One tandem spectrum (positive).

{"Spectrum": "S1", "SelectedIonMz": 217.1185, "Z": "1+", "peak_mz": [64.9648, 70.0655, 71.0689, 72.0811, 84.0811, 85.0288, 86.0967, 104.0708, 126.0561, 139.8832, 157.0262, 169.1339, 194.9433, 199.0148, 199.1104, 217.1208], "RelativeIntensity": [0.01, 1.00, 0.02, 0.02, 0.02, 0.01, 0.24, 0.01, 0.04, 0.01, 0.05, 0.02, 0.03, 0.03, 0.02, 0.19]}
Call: The ion is C9H17N2O4+. Likely class: Carboxylic acids and derivatives. Elutes at 0.8 min.
Assigned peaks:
- 70.0655 = C4H8N+
- 86.0967 = C5H12N+
- 217.1208 = C9H17N2O4+ precursor

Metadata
Source: Mus musculus
Mass spectrometer: Q Exactive
Preparation in this study: Tissue extracted with methanol-water (1:1), sulfadimethoxine internal standard; reverse phase C18 LC-MS/MS on Q Exactive, positive electrospray.
This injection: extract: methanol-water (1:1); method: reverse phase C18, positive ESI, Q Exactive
Dataset: ABX 3D Mouse Plates 1-16
Tags: 3DMouse
Accession: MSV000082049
